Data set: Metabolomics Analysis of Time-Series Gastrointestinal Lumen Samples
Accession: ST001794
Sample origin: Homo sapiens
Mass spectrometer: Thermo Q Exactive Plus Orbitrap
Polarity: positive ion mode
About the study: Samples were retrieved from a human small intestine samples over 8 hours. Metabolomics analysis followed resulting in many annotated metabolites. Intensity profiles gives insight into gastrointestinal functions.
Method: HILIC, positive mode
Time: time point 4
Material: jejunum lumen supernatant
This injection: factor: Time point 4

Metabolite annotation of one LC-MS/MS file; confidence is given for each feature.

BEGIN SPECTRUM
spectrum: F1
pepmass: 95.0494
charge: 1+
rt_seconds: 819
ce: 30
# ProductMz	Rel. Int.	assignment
53.0389	7	C4H5+ loss of C2H2O
67.0546	9	C5H7+ loss of CO
82.9772	6
95.0494	100	C6H7O+ (precursor)
END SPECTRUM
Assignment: Composition C6H7O+; not identified further.
Structure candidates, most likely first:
  2-(2-methylidenecyclopropylidene)acetaldehyde, C=C1CC1=CC=O as [M+H]+ (0.14)
  5-Methylfurfuryl alcohol, Cc1ccc(CO)o1 as [M+H-H2O]+ (0.06)
  none of these (0.80)

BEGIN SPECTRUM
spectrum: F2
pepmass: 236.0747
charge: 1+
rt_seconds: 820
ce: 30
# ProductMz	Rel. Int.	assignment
82.9774	6
141.0006	23	C6H5O2S+ loss of C6H9N
200.1497	12
219.0479	100	C12H11O2S+ loss of NH3
END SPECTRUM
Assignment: Composition C12H14NO2S+; not identified further.

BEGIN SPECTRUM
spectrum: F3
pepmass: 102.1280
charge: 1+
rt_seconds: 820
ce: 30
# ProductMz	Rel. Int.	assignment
58.0655	2	C3H8N+ loss of C3H8
60.0811	18	C3H10N+ loss of C3H6
74.0603	3
74.0966	12	C4H12N+ loss of C2H4
102.1280	100	C6H16N+ (precursor)
END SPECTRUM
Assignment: Composition C6H16N+; not identified further.

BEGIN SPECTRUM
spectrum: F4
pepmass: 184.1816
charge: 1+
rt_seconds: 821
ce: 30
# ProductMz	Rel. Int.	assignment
70.0654	3
72.0810	68	C4H10N+
91.1243	2
96.0808	5	C6H10N+ loss of C4H12N2
113.1077	100	C6H13N2+ loss of C4H9N
139.1237	4
END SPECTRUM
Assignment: Composition C10H22N3+; not identified further.

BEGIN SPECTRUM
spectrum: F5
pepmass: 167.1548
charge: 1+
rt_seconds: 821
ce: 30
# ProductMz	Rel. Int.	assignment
84.9597	2
91.9974	1
125.1077	15	C7H13N2+ loss of C3H6
167.1548	100	C10H19N2+ (precursor)
END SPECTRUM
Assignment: Composition C10H19N2+; not identified further.

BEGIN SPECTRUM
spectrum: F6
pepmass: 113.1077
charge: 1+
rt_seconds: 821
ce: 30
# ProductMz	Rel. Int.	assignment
56.0501	6	C3H6N+ loss of C3H7N
58.0656	14	C3H8N+ loss of C3H5N
70.0654	100	C4H8N+ loss of C2H5N
72.0810	4
79.0543	3
81.0574	4
96.0810	73	C6H10N+ loss of NH3
113.1076	45	C6H13N2+ (precursor)
END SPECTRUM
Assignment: Composition C6H13N2+; not identified further.

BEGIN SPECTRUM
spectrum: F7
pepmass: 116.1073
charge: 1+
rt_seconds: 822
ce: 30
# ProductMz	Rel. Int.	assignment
72.0811	100	C4H10N+ loss of C2H4O
74.0964	33	C4H12N+ loss of C2H2O
80.9476	9
98.0967	47	C6H12N+ loss of H2O
116.1068	17	C6H14NO+ (precursor)
END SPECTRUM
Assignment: Composition C6H14NO+; not identified further.

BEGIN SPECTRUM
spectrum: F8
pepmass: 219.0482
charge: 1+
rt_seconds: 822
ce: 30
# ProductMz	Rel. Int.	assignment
53.0390	17	C4H5+
77.0389	4
82.9449	6
95.0494	58	C6H7O+
105.0450	20
141.0008	95	C6H5O2S+ loss of C6H6
219.0479	100	C12H11O2S+ (precursor)
END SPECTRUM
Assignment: Likely formula C12H10O2S ([M+H]+, ion C12H11O2S+). Likely class: Benzene and substituted derivatives.
Structure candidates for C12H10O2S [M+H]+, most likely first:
  Diphenylsulfone, O=S(=O)(c1ccccc1)c1ccccc1 (0.47)
  none of these (0.53)

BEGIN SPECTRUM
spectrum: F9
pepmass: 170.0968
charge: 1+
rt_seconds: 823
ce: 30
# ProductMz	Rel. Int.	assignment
61.9697	1
92.0499	2	C6H6N+ loss of C6H6
93.0578	4	C6H7N+•
95.0496	2
170.0970	100	C12H12N+ (precursor)
END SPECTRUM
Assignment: Composition C12H12N+; not identified further. Likely class: Benzene and substituted derivatives.

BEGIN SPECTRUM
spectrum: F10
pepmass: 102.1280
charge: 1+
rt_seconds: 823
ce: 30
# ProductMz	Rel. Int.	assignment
58.0656	7	C3H8N+ loss of C3H8
60.0811	20	C3H10N+ loss of C3H6
72.0809	2	C4H10N+ loss of C2H6
74.0604	2
74.0966	16	C4H12N+ loss of C2H4
102.1280	100	C6H16N+ (precursor)
END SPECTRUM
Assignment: Composition C6H16N+; not identified further.

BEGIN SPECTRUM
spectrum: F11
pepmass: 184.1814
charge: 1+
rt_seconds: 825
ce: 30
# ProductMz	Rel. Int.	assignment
72.0810	73	C4H10N+
96.0814	5	C6H10N+ loss of C4H12N2
113.1077	100	C6H13N2+ loss of C4H9N
139.1229	4	C8H15N2+ loss of C2H7N
184.1828	5	C10H22N3+ (precursor)
END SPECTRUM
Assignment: Composition C10H22N3+; not identified further.

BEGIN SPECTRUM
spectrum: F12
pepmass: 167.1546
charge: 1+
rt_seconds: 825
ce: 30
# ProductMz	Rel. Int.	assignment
54.9624	1
84.9596	1
125.1077	10	C7H13N2+ loss of C3H6
139.0530	1
139.1236	2	C8H15N2+ loss of C2H4
167.1548	100	C10H19N2+ (precursor)
END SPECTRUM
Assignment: Composition C10H19N2+; not identified further.

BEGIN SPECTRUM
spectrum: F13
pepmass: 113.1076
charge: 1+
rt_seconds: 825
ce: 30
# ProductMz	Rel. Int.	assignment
56.0498	8	C3H6N+ loss of C3H7N
58.0655	14	C3H8N+ loss of C3H5N
70.0653	100	C4H8N+ loss of C2H5N
72.0811	3
94.0655	2
96.0810	71	C6H10N+ loss of NH3
113.1076	55	C6H13N2+ (precursor)
END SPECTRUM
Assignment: Composition C6H13N2+; not identified further.

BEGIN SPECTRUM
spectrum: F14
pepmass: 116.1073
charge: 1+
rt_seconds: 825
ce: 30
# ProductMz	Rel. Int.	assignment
72.0741	13
72.0811	100	C4H10N+ loss of C2H4O
74.0967	50	C4H12N+ loss of C2H2O
98.0967	65	C6H12N+ loss of H2O
116.1077	12	C6H14NO+ (precursor)
END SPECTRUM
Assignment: Composition C6H14NO+; not identified further.

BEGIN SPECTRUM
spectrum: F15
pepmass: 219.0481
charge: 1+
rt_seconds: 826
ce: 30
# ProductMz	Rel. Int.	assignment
53.0390	25	C4H5+
77.0390	3
82.9450	7
95.0494	65	C6H7O+
105.0451	21
141.0009	100	C6H5O2S+ loss of C6H6
204.2131	2
219.0482	93	C12H11O2S+ (precursor)
END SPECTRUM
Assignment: Likely formula C12H10O2S ([M+H]+, ion C12H11O2S+). Likely class: Benzene and substituted derivatives.
Structure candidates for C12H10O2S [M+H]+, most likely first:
  Diphenylsulfone, O=S(=O)(c1ccccc1)c1ccccc1 (0.47)
  none of these (0.53)

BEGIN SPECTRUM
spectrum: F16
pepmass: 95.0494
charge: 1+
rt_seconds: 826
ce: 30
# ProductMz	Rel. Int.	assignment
53.0389	13	C4H5+ loss of C2H2O
67.0545	10	C5H7+ loss of CO
71.9706	7
95.0494	100	C6H7O+ (precursor)
END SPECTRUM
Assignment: Composition C6H7O+; not identified further.
Structure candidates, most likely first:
  2-propa-1,2-dienylcyclopropan-1-one, C=C=CC1CC1=O as [M+H]+ (0.06)
  2-ethynylbut-3-enal, C#CC(C=C)C=O as [M+H]+ (0.06)
  5-Methylfurfuryl alcohol, Cc1ccc(CO)o1 as [M+H-H2O]+ (0.06)
  none of these (0.82)

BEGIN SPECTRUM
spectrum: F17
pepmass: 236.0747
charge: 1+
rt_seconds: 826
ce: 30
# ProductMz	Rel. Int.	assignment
101.0607	4	C5H9O2+
141.0010	23	C6H5O2S+ loss of C6H9N
200.1543	7
219.0481	100	C12H11O2S+ loss of NH3
END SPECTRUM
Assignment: Composition C12H14NO2S+; not identified further.

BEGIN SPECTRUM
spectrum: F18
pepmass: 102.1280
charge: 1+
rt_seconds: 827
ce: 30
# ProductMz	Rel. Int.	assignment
58.0655	7	C3H8N+ loss of C3H8
60.0812	21	C3H10N+ loss of C3H6
74.0603	3
74.0966	17	C4H12N+ loss of C2H4
102.1280	100	C6H16N+ (precursor)
END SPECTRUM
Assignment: Composition C6H16N+; not identified further.
